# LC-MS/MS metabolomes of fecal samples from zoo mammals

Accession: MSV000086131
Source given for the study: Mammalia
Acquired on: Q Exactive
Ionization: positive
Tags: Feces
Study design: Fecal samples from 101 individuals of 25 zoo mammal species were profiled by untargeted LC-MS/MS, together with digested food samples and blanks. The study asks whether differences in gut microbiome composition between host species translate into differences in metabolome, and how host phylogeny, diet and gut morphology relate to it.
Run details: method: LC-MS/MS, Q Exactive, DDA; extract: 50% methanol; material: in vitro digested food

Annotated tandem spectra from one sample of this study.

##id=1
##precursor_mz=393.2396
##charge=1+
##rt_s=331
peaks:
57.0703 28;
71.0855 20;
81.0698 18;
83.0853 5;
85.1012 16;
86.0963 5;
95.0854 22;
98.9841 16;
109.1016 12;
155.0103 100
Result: The ion is C19H38O6P+. Likely class: Glycerophospholipids.
Fragment ions: 57.0703 = C4H9+ | 71.0855 = C5H11+ | 81.0698 = C6H9+ | 83.0853 = C6H11+ | 85.1012 = C6H13+ | 95.0854 = C7H11+ | 98.9841 = H4O4P+ | 109.1016 = C8H13+ | 155.0103 = C3H8O5P+
Ranked candidates for C19H37O6P [M+H]+: CPA(16:0/0:0), CCCCCCCCCCCCCCCC(=O)OCC1COP(=O)(O)O1, p=0.30 | not listed, p=0.70

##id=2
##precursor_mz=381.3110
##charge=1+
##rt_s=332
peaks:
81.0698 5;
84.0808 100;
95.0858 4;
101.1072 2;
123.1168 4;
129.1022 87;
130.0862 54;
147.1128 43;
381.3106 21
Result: [M+H]+ of FA 16:2 amide of lysine, C22H40N2O3; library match, given at the level the spectrum supports. Double-bond position and branching are not determined. Compound class: N-acyl amide.
Fragment ions: 81.0698 = C6H9+ | 84.0808 = C5H10N+ | 95.0858 = C7H11+ | 101.1072 = C5H13N2+ | 123.1168 = C9H15+ | 129.1022 = C6H13N2O+ | 130.0862 = C6H12NO2+ | 147.1128 = C6H15N2O2+ | 381.3106 = precursor

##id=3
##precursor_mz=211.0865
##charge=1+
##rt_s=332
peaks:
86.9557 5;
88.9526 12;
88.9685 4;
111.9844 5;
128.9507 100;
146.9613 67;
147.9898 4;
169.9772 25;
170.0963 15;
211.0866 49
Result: No annotation.

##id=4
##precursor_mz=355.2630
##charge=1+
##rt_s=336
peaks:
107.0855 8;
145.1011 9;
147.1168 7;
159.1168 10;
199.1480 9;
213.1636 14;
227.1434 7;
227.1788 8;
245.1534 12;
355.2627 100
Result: The ion is C24H35O2+. Likely class: Steroids and steroid derivatives.
Fragment ions: 107.0855 = C8H11+ | 145.1011 = C11H13+ | 147.1168 = C11H15+ | 159.1168 = C12H15+ | 199.1480 = C15H19+ | 213.1636 = C16H21+ | 227.1434 = C16H19O+ | 227.1788 = C17H23+ | 245.1534 = C16H21O2+ | 355.2627 = precursor

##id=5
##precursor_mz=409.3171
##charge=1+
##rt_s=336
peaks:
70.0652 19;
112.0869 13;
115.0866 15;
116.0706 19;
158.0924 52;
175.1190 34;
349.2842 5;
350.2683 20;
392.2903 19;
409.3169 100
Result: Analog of FA 14:1 amide of arginine; mass difference +26.0157, +C2H2. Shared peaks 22, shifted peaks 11. Likely C22H40N4O3, observed as [M+H]+. Probably C2H2 more (two carbons and a double bond); the site is not known.
Fragment ions: 70.0652 = C4H8N+ | 112.0869 = C5H10N3+ | 115.0866 = C5H11N2O+ | 116.0706 = C5H10NO2+ | 158.0924 = C6H12N3O2+ | 175.1190 = C6H15N4O2+ | 349.2842 = C21H37N2O2+ (CH4N2O lost) | 350.2683 = C21H36NO3+ (CH5N3 lost) | 392.2903 = C22H38N3O3+ (NH3 lost) | 409.3169 = precursor
